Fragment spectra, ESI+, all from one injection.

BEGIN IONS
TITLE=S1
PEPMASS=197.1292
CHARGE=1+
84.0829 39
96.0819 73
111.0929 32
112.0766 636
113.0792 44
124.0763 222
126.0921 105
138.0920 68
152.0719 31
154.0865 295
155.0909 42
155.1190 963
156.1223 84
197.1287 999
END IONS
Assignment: Composition C10H17N2O2+; not identified further. It comes off at 20 s.
Peak formulas, by exact mass: m/z 96.0819 C6H10N+; m/z 112.0766 C6H10NO+ loss of C4H7NO; m/z 124.0763 C7H10NO+ loss of C3H7NO; m/z 126.0921 C7H12NO+ loss of C3H5NO; m/z 138.0920 C8H12NO+ loss of C2H5NO; m/z 154.0865 C8H12NO2+ loss of C2H5N; m/z 155.1190 C8H15N2O+ loss of C2H2O; m/z 197.1287 C10H17N2O2+ (precursor)
Structure candidates for C10H16N2O2 [M+H]+, most likely first: 21% N-Acetylloline, CC(=O)N(C)C1C2CN3CCC(O2)C13; 8% CC(=O)N1CC2CN3CCCC(O2)C31; 71% none of these

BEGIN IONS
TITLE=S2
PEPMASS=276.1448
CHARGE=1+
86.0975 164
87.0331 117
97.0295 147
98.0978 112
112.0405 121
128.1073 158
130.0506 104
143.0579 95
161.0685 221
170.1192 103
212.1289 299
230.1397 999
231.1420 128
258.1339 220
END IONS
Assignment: Composition C12H22NO6+; not identified further. Likely class: Carboxylic acids and derivatives. It comes off at 20 s.
Peak formulas, by exact mass: m/z 86.0975 C5H12N+; m/z 97.0295 C5H5O2+; m/z 98.0978 C6H12N+; m/z 112.0405 C5H6NO2+; m/z 128.1073 C7H14NO+; m/z 130.0506 C5H8NO3+; m/z 170.1192 C9H16NO2+; m/z 212.1289 C11H18NO3+ loss of CH2O2 + H2O; m/z 230.1397 C11H20NO4+ loss of CH2O2; m/z 258.1339 C12H20NO5+ loss of H2O

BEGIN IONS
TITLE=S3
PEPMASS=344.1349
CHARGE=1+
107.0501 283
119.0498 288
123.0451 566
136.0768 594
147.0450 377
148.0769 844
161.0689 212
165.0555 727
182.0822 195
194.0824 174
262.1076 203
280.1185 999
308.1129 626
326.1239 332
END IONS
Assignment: Composition C15H22NO8+; not identified further. Likely class: Carboxylic acids and derivatives. It comes off at 21 s.
Peak formulas, by exact mass: m/z 107.0501 C7H7O+; m/z 119.0498 C8H7O+; m/z 123.0451 C7H7O2+; m/z 136.0768 C8H10NO+; m/z 147.0450 C9H7O2+; m/z 148.0769 C9H10NO+; m/z 165.0555 C9H9O3+; m/z 182.0822 C9H12NO3+; m/z 194.0824 C10H12NO3+; m/z 262.1076 C14H16NO4+ loss of CH6O4; m/z 280.1185 C14H18NO5+ loss of CH2O2 + H2O; m/z 308.1129 C15H18NO6+ loss of 2 H2O; m/z 326.1239 C15H20NO7+ loss of H2O

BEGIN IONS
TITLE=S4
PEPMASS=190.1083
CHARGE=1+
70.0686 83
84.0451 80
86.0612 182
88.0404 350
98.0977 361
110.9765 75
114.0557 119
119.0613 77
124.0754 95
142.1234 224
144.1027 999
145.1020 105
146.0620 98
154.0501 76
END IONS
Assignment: Composition C8H16NO4+; not identified further. Likely class: Carboxylic acids and derivatives. It comes off at 25 s.
Peak formulas, by exact mass: m/z 84.0451 C4H6NO+; m/z 86.0612 C4H8NO+; m/z 88.0404 C3H6NO2+; m/z 98.0977 C6H12N+ loss of C2H4O4; m/z 114.0557 C5H8NO2+ loss of C3H8O2; m/z 124.0754 C7H10NO+ loss of CH6O3; m/z 144.1027 C7H14NO2+ loss of CH2O2

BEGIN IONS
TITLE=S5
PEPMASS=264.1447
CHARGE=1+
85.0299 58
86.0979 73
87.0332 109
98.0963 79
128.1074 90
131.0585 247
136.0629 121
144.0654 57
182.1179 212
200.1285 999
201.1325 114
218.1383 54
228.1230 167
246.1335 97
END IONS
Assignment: Ion C11H22NO6+, likely [M+H]+ of C11H21NO6; structure open. Likely class: Carboxylic acids and derivatives. It comes off at 25 s.
Peak formulas, by exact mass: m/z 86.0979 C5H12N+; m/z 98.0963 C6H12N+; m/z 128.1074 C7H14NO+; m/z 144.0654 C6H10NO3+; m/z 182.1179 C10H16NO2+ loss of CH6O4; m/z 200.1285 C10H18NO3+ loss of CH2O2 + H2O; m/z 228.1230 C11H18NO4+ loss of 2 H2O; m/z 246.1335 C11H20NO5+ loss of H2O
Structure candidates for C11H21NO6 [M+H]+, most likely first: 19% CC(C)CC(NCC(=O)C(O)C(O)CO)C(=O)O; 16% CC(C)CC(NCC1(O)OCC(O)C1O)C(=O)O (in silico); 65% none of these

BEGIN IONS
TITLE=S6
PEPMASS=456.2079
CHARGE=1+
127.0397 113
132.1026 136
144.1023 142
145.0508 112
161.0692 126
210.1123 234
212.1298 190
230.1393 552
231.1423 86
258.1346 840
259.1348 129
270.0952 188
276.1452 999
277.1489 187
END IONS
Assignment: Ion C18H34NO12+, likely [M+H]+ of C18H33NO12; structure open. It comes off at 26 s.
Peak formulas, by exact mass: m/z 127.0397 C6H7O3+; m/z 132.1026 C6H14NO2+; m/z 144.1023 C7H14NO2+; m/z 145.0508 C6H9O4+; m/z 212.1298 C11H18NO3+; m/z 230.1393 C11H20NO4+; m/z 258.1346 C12H20NO5+; m/z 259.1348 C16H19O3+; m/z 276.1452 C12H22NO6+
Structure candidates for C18H33NO12 [M+H]+, most likely first: 23% CC(C)CC(NCC1(O)OCC(O)C(OC2OC(CO)C(O)C(O)C2O)C1O)C(=O)O; 13% CC(C)CC(NCC1(O)OC(CO)C(OC2OC(CO)C(O)C(O)C2O)C1O)C(=O)O; 64% none of these

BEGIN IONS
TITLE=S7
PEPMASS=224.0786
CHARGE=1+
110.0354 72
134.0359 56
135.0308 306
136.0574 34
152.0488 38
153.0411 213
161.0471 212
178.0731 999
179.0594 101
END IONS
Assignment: Ion C8H10N5O3+, likely [M+H]+ of C8H9N5O3; structure open. Likely class: Carboxylic acids and derivatives. It comes off at 28 s.
Peak formulas, by exact mass: m/z 110.0354 C4H4N3O+; m/z 134.0359 C6H4N3O+ loss of C2H6N2O2; m/z 135.0308 C5H3N4O+ loss of C3H7NO2; m/z 153.0411 C5H5N4O2+ loss of C3H5NO; m/z 161.0471 C7H5N4O+ loss of CH5NO2; m/z 178.0731 C7H8N5O+ loss of CH2O2
Structure candidates for C8H9N5O3 [M+H]+, most likely first: 47% 2-[(6-oxo-1,7-dihydropurin-2-yl)amino]propanoic acid, CC(Nc1nc2nc[nH]c2c(=O)[nH]1)C(=O)O; 8% N2-Carboxyethyl-guanine, O=C(O)CCNc1nc2nc[nH]c2c(=O)[nH]1; 45% none of these

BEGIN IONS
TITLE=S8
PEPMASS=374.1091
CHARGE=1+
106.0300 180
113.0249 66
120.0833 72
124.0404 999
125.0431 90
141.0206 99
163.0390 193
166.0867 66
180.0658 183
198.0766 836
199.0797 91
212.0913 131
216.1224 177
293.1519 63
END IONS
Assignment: Ion C15H20NO10+, likely [M+H]+ of C15H19NO10; structure open. Likely class: Organooxygen compounds. It comes off at 33 s.
Peak formulas, by exact mass: m/z 106.0300 C6H4NO+; m/z 113.0249 C5H5O3+; m/z 124.0404 C6H6NO2+; m/z 163.0390 C9H7O3+; m/z 166.0867 C9H12NO2+; m/z 180.0658 C9H10NO3+; m/z 198.0766 C9H12NO4+
Structure candidates for C15H19NO10 [M+H]+, most likely first: 16% O=C(OCC(O)COC1OC(C(=O)O)C(O)C(O)C1O)c1cccnc1 (in silico); 7% O=C(OCC(CO)OC1OC(C(=O)O)C(O)C(O)C1O)c1cccnc1 (in silico); 77% none of these

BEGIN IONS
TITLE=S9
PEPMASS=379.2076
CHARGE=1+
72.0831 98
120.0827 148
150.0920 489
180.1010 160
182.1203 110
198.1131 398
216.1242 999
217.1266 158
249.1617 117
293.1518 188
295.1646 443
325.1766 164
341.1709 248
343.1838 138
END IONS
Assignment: Ion C16H31N2O8+, likely [M+H]+ of C16H30N2O8; structure open. Likely class: Carboxylic acids and derivatives. It comes off at 34 s.
Peak formulas, by exact mass: m/z 150.0920 C9H12NO+; m/z 198.1131 C10H16NO3+; m/z 216.1242 C10H18NO4+; m/z 249.1617 C14H21N2O2+; m/z 293.1518 C15H21N2O4+ loss of CH10O4; m/z 325.1766 C16H25N2O5+ loss of 3 H2O
Structure candidates for C16H30N2O8 [M+H]+, most likely first: 10% CC(C)C(NC(=O)C(NCC(=O)C(O)C(O)C(O)CO)C(C)C)C(=O)O (in silico); 4% CC(C)C(NC(=O)C(NCC1(O)OCC(O)C(O)C1O)C(C)C)C(=O)O (in silico); 86% none of these

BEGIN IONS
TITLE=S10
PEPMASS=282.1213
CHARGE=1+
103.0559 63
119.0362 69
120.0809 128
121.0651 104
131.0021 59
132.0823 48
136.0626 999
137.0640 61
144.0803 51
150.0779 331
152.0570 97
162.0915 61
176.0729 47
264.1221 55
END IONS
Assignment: Ion C11H16N5O4+, likely [M+H]+ of C11H15N5O4; structure open. It comes off at 35 s.
Peak formulas, by exact mass: m/z 119.0362 C5H3N4+; m/z 120.0809 C8H10N+; m/z 121.0651 C8H9O+; m/z 132.0823 C9H10N+; m/z 136.0626 C5H6N5+; m/z 150.0779 C6H8N5+; m/z 152.0570 C5H6N5O+

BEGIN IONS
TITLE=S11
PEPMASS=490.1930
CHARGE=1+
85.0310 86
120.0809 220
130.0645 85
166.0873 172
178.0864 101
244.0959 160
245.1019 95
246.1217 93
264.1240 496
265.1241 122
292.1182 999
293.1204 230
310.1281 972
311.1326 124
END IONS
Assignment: Ion C21H32NO12+, likely [M+H]+ of C21H31NO12; structure open. Likely class: Carboxylic acids and derivatives. It comes off at 36 s.
Peak formulas, by exact mass: m/z 120.0809 C8H10N+; m/z 166.0873 C9H12NO2+; m/z 178.0864 C10H12NO2+; m/z 244.0959 C11H16O6+•; m/z 245.1019 C11H17O6+; m/z 264.1240 C14H18NO4+; m/z 265.1241 C18H17O2+; m/z 292.1182 C15H18NO5+
Structure candidates for C21H31NO12 [M+H]+, most likely first: 24% O=C(O)C(Cc1ccccc1)NCC1(O)OCC(O)C(OC2OC(CO)C(O)C(O)C2O)C1O; 6% O=C(O)C(Cc1ccccc1)NCC1(O)OC(CO)C(OC2OC(CO)C(O)C(O)C2O)C1O (in silico); 70% none of these

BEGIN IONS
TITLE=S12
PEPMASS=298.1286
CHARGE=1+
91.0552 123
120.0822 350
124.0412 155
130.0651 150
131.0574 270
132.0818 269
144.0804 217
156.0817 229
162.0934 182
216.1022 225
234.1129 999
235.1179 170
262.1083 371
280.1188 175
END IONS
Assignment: Ion C14H20NO6+, likely [M+H]+ of C14H19NO6; structure open. Likely class: Carboxylic acids and derivatives. It comes off at 39 s.
Peak formulas, by exact mass: m/z 91.0552 C7H7+; m/z 120.0822 C8H10N+; m/z 130.0651 C9H8N+; m/z 132.0818 C9H10N+; m/z 156.0817 C11H10N+; m/z 216.1022 C13H14NO2+ loss of CH6O4; m/z 234.1129 C13H16NO3+ loss of CH2O2 + H2O; m/z 262.1083 C14H16NO4+ loss of 2 H2O; m/z 280.1188 C14H18NO5+ loss of H2O
Structure candidates for C14H19NO6 [M+H]+, most likely first: 28% O=C(O)C(Cc1ccccc1)NCC1(O)OCC(O)C1O; 5% O=CC(NC(Cc1ccccc1)C(=O)O)C(O)C(O)CO (in silico); 3% O=C(O)C(Cc1ccccc1)N=CC(O)C(O)C(O)CO (in silico); 64% none of these

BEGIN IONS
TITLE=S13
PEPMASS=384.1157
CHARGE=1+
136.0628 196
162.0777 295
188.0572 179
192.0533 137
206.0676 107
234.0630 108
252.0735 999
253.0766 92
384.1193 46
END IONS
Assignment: Putatively S-N6-succinyladenosine (C14H17N5O8, [M+H]+): OCC1OC(n2cnc3c(NC(CC(=O)O)C(=O)O)ncnc32)C(O)C1O. Compound class: Nucleosides, nucleotides, and analogues > Purine nucleosides. It comes off at 46 s.
Peak formulas, by exact mass: m/z 136.0628 C5H6N5+ protonated adenine; m/z 192.0533 C7H6N5O2+; m/z 384.1193 C14H18N5O8+ (precursor)

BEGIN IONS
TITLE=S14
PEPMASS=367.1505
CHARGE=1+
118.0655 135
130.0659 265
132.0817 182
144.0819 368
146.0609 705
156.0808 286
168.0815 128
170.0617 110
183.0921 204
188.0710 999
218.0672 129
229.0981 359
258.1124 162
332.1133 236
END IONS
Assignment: [M+H]+ of 1-beta-D-Glucopyranosyl-L-tryptophan (C17H22N2O7); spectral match. C(=O)(O)C(N)Cc1cn(C2OC(CO)C(O)C(O)C2O)c2ccccc12. Compound class: Nucleoside and nucleotide analogues. It comes off at 60 s.
Peak formulas, by exact mass: m/z 118.0655 C8H8N+; m/z 130.0659 C9H8N+ indolylmethyl (quinolinium); m/z 132.0817 C9H10N+; m/z 144.0819 C10H10N+; m/z 146.0609 C9H8NO+; m/z 156.0808 C11H10N+; m/z 168.0815 C12H10N+; m/z 170.0617 C11H8NO+; m/z 183.0921 C12H11N2+; m/z 188.0710 C11H10NO2+; m/z 218.0672 C8H12NO6+; m/z 229.0981 C13H13N2O2+; m/z 258.1124 C15H16NO3+; m/z 332.1133 C17H18NO6+ loss of H2O + NH3

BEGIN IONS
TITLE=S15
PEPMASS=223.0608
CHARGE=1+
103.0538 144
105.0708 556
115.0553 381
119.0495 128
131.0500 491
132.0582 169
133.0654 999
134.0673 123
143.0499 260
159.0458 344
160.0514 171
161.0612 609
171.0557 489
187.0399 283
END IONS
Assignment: Composition C11H11O5+; not identified further. It comes off at 135 s.
Peak formulas, by exact mass: m/z 103.0538 C8H7+; m/z 105.0708 C8H9+; m/z 115.0553 C9H7+; m/z 119.0495 C8H7O+; m/z 131.0500 C9H7O+ loss of C2H4O4; m/z 132.0582 C9H8O+•; m/z 133.0654 C9H9O+ loss of C2H2O4; m/z 143.0499 C10H7O+ loss of CH4O4; m/z 159.0458 C10H7O2+ loss of CH2O2 + H2O; m/z 161.0612 C10H9O2+ loss of CH2O3; m/z 187.0399 C11H7O3+ loss of 2 H2O

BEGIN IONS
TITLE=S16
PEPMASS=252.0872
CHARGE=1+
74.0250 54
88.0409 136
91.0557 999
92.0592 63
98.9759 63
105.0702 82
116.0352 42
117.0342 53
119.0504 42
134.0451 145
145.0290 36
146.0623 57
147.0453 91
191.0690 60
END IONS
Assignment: [M+H]+ of C12H13NO5. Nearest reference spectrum Phenylacetylaspartic acid, C(C(=O)O)C(NC(=O)Cc1ccccc1)C(=O)O; the fit is partial, so an isomer is as likely. Belongs to Carboxylic acids and derivatives. It comes off at 143 s.
Peak formulas, by exact mass: m/z 74.0250 C2H4NO2+; m/z 91.0557 C7H7+; m/z 116.0352 C4H6NO3+; m/z 134.0451 C4H8NO4+

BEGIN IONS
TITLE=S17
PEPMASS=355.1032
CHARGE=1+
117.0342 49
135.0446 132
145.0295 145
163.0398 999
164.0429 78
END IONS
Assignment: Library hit: Chlorogenic Acid; C16H18O9; [M+H]+; O=C(C=Cc1ccc(O)c(O)c1)OC1CC(O)(C(=O)O)CC(O)C1O. Ambiguous: Cryptochlorogenic acid (O=C(C=Cc1ccc(O)c(O)c1)OC1C(O)CC(O)(C(=O)O)CC1O) fits too. (Organic oxygen compounds > Organooxygen compounds). It comes off at 146 s.
Peak formulas, by exact mass: m/z 117.0342 C8H5O+; m/z 135.0446 C8H7O2+; m/z 145.0295 C9H5O2+; m/z 163.0398 C9H7O3+

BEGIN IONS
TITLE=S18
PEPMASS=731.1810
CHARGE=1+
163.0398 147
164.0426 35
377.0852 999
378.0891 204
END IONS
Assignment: Composition C32H36NaO18+; not identified further. Likely class: Organooxygen compounds. It comes off at 148 s.
Peak formulas, by exact mass: m/z 163.0398 C9H7O3+

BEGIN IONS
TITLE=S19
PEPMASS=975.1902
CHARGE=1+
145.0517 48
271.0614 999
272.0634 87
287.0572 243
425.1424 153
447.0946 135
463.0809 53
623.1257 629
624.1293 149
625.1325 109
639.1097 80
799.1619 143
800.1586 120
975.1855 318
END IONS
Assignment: Ion C39H43O29+, likely [M+H]+ of C39H42O29; structure open. Likely class: Flavonoids. It comes off at 162 s.
Peak formulas, by exact mass: m/z 271.0614 C15H11O5+; m/z 287.0572 C15H11O6+; m/z 425.1424 C27H21O5+; m/z 447.0946 C21H19O11+; m/z 463.0809 C10H23O20+; m/z 623.1257 C27H27O17+; m/z 799.1619 C33H35O23+; m/z 975.1855 C39H43O29+ (precursor)

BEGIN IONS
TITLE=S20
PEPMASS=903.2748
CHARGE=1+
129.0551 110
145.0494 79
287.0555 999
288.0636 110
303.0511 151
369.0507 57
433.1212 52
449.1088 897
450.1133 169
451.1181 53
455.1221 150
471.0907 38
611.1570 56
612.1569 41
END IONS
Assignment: [M+H]+ of C39H50O24; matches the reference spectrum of CC1OC(OCC2OC(Oc3c(-c4ccc(O)cc4)oc4cc(OC5OC(CO)C(O)C(O)C5OC5OC(C)C(O)C(O)C5O)cc(O)c4c3=O)C(O)C(O)C2O)C(O)C(O)C1O. Regioisomers cannot be ruled out by MS2. Class: Phenylpropanoids and polyketides / Flavonoids. It comes off at 163 s.
Peak formulas, by exact mass: m/z 129.0551 C6H9O3+; m/z 287.0555 C15H11O6+; m/z 288.0636 C15H12O6+•; m/z 449.1088 C21H21O11+

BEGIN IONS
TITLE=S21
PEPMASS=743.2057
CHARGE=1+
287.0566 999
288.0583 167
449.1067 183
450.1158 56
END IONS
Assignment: Composition C32H39O20+; not identified further. Likely class: Flavonoids. It comes off at 165 s.
Peak formulas, by exact mass: m/z 287.0566 C15H11O6+

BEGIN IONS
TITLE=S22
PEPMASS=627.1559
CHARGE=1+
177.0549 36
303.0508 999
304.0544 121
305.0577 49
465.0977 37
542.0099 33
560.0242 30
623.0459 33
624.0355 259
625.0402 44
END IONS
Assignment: Composition C27H31O17+; not identified further. Likely class: Flavonoids. It comes off at 168 s.
Peak formulas, by exact mass: m/z 303.0508 C15H11O7+
Structure candidates, most likely first: 18% Delphinidin 3,5-diglucoside, OCC1OC(Oc2cc3c(OC4OC(CO)C(O)C(O)C4O)cc(O)cc3[o+]c2-c2cc(O)c(O)c(O)c2)C(O)C(O)C1O as [M]+; 8% q-Gal-glu, O=c1c(OC2OC(CO)C(O)C(O)C2O)c(-c2ccc(O)c(O)c2)oc2cc(OC3OC(CO)C(O)C(O)C3O)cc(O)c12 as [M+H]+; 74% none of these

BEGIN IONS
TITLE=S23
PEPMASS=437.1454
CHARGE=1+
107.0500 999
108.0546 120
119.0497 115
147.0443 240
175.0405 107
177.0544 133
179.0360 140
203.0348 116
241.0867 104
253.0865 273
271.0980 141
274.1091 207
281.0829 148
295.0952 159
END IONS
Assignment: C21H24O10, [M+H]+: Coatlin A or an isomer (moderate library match). O=C(c1ccc(O)c(C2OC(CO)C(O)C(O)C2O)c1O)C(O)Cc1ccc(O)cc1 Alternative with the same formula: O=C(Cc1ccc(O)cc1)C(O)c1ccc(O)c(C2OC(CO)C(O)C(O)C2O)c1O. Class: Phenylpropanoids and polyketides / Linear 1,3-diarylpropanoids. It comes off at 171 s.
Peak formulas, by exact mass: m/z 107.0500 C7H7O+; m/z 119.0497 C8H7O+; m/z 147.0443 C9H7O2+; m/z 175.0405 C10H7O3+; m/z 203.0348 C11H7O4+; m/z 241.0867 C15H13O3+; m/z 253.0865 C16H13O3+; m/z 271.0980 C16H15O4+

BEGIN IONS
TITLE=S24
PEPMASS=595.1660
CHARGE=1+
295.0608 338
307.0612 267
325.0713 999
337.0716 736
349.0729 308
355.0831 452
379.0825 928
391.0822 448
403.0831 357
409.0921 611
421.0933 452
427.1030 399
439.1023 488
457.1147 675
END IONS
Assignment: [M+H]+, C27H30O15, O=c1cc(-c2ccc(O)cc2)oc2c(C3OC(CO)C(O)C(O)C3O)c(O)c(C3OC(CO)C(O)C(O)C3O)c(O)c12, Vicenin 2 [level 2] Alternative with the same formula: 5,7-dihydroxy-3-(4-hydroxyphenyl)-6,8-bis[3,4,5-trihydroxy-6-(hydroxymethyl)oxan-2-yl]chromen-4-one (O=c1c(-c2ccc(O)cc2)coc2c(C3OC(CO)C(O)C(O)C3O)c(O)c(C3OC(CO)C(O)C(O)C3O)c(O)c12). Compound class: Flavonoids. It comes off at 177 s.
Peak formulas, by exact mass: m/z 295.0608 C17H11O5+; m/z 307.0612 C18H11O5+; m/z 325.0713 C18H13O6+; m/z 337.0716 C19H13O6+; m/z 355.0831 C19H15O7+; m/z 427.1030 C22H19O9+; m/z 457.1147 C23H21O10+

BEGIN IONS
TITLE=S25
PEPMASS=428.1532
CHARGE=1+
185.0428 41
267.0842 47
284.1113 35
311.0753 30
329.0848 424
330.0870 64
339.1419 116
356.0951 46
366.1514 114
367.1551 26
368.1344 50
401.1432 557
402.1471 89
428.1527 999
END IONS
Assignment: Ion C17H27NNaO10+, likely [M+Na]+ of C17H27NO10; structure open. It comes off at 179 s.
Peak formulas, by exact mass: m/z 185.0428 C6H10NaO5+; m/z 267.0842 C11H16NaO6+; m/z 284.1113 C11H19NNaO6+; m/z 311.0753 C12H16NaO8+; m/z 329.0848 C12H18NaO9+ loss of C5H9NO; m/z 339.1419 C15H24NaO7+ loss of C2H3NO3; m/z 356.0951 C13H19NNaO9+ loss of C4H8O; m/z 368.1344 C15H23NNaO8+ loss of C2H4O2; m/z 401.1432 C16H26NaO10+ loss of HCN; m/z 428.1527 C17H27NNaO10+ (precursor)
Structure candidates for C17H27NO10 [M+Na]+, most likely first: 9% CC(C)C(C#N)OC1OC(COC(=O)CC(C)(O)CC(=O)O)C(O)C(O)C1O (in silico); 9% CCC(C)(C#N)OC1OC(COC(=O)CC(C)(O)CC(=O)O)C(O)C(O)C1O (in silico); 82% none of these

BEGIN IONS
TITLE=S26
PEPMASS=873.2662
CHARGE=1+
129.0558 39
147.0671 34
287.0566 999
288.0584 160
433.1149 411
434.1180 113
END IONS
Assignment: Composition C38H49O23+; not identified further. Likely class: Flavonoids. It comes off at 188 s.
Peak formulas, by exact mass: m/z 287.0566 C15H11O6+; m/z 433.1149 C21H21O10+

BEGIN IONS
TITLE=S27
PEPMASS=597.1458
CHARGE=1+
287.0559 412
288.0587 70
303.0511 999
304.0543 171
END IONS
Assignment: Composition C26H29O16+; not identified further. Likely class: Flavonoids. It comes off at 195 s.
Peak formulas, by exact mass: m/z 287.0559 C15H11O6+; m/z 303.0511 C15H11O7+

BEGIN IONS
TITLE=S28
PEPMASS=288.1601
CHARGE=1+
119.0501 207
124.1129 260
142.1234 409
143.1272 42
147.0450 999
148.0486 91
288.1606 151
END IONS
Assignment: Putatively Thesinine (C17H21NO3, [M+H]+): O=C(C=Cc1ccc(O)cc1)OCC1CCN2CCCC12. Class: Phenylpropanoids and polyketides > Cinnamic acids and derivatives. It comes off at 197 s.
Peak formulas, by exact mass: m/z 119.0501 C8H7O+ (piece *C=Cc1ccc(O)cc1); m/z 124.1129 C8H14N+ (piece *CC1CCN2CCCC12); m/z 142.1234 C8H16NO+ (piece *OCC1CCN2CCCC12); m/z 147.0450 C9H7O2+ coumaroyl acylium; m/z 288.1606 C17H22NO3+ (precursor)

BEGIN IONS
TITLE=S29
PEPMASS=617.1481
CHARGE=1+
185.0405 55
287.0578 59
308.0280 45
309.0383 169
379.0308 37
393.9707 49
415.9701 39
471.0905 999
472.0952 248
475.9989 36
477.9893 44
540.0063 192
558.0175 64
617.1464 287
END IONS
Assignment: Ion C27H30NaO15+, likely [M+Na]+ of C27H30O15; structure open. Likely class: Flavonoids. It comes off at 199 s.
Peak formulas, by exact mass: m/z 287.0578 C15H11O6+; m/z 309.0383 C15H10NaO6+; m/z 471.0905 C21H20NaO11+; m/z 617.1464 C27H30NaO15+ (precursor)
Structure candidates for C27H30O15 [M+Na]+, most likely first: 30% Kaempferol-3-O-glucoside-7-O-rhamnoside, CC1OC(Oc2cc(O)c3c(=O)c(OC4OC(CO)C(O)C(O)C4O)c(-c4ccc(O)cc4)oc3c2)C(O)C(O)C1O; 4% kaempferol 3-O-rhamnoside-7-O-glucoside, CC1OC(Oc2c(-c3ccc(O)cc3)oc3cc(OC4OC(CO)C(O)C(O)C4O)cc(O)c3c2=O)C(O)C(O)C1O; 66% none of these

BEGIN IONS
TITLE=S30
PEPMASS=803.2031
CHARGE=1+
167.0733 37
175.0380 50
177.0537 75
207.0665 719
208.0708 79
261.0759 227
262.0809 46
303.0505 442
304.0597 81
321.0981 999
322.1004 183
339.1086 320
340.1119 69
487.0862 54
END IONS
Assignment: Ion C37H39O20+, likely [M+H]+ of C37H38O20; structure open. Likely class: Flavonoids. It comes off at 203 s.
Peak formulas, by exact mass: m/z 207.0665 C11H11O4+; m/z 261.0759 C14H13O5+; m/z 303.0505 C15H11O7+; m/z 321.0981 C16H17O7+; m/z 339.1086 C16H19O8+

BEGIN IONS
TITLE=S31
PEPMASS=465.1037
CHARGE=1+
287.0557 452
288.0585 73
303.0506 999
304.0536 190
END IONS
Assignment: Composition C21H21O12+; not identified further. Likely class: Flavonoids. It comes off at 203 s.
Peak formulas, by exact mass: m/z 287.0557 C15H11O6+; m/z 303.0506 C15H11O7+

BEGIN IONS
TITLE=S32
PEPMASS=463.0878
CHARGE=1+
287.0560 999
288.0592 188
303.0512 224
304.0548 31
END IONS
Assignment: Composition C21H19O12+; not identified further. Likely class: Flavonoids. It comes off at 207 s.
Peak formulas, by exact mass: m/z 287.0560 C15H11O6+; m/z 303.0512 C15H11O7+
Structure candidates, most likely first: 10% O=C(O)C1OC(Oc2cc3c(O)cc(O)cc3[o+]c2-c2ccc(O)c(O)c2)C(O)C(O)C1O as [M]+; 5% O=C(O)C1OC(Oc2cc(O)c3cc(O)c(-c4ccc(O)c(O)c4)[o+]c3c2)C(O)C(O)C1O as [M]+; 4% Luteolin 7-glucuronide, O=C(O)C1OC(Oc2cc(O)c3c(=O)cc(-c4ccc(O)c(O)c4)oc3c2)C(O)C(O)C1O as [M+H]+; 81% none of these

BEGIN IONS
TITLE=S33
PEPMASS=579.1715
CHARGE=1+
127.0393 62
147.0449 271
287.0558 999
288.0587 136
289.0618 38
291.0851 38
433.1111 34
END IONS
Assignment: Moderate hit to Kaempferitrin, CC1OC(Oc2cc(O)c3c(=O)c(OC4OC(C)C(O)C(O)C4O)c(-c4ccc(O)cc4)oc3c2)C(O)C(O)C1O; C27H30O14 as [M+H]+. The formula is firmer than the structure. Class: Flavonoids. It comes off at 210 s.
Peak formulas, by exact mass: m/z 287.0558 C15H11O6+

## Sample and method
Source: Ceratotherium simum simum
MS platform: maXis
Study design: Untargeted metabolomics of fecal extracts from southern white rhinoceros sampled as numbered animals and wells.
Run details: method: C18 RP-UHPLC, positive mode, Bruker maXis Impact; extract: methanol; material: feces
Project: SD Zoo - TheWilds - Maxis
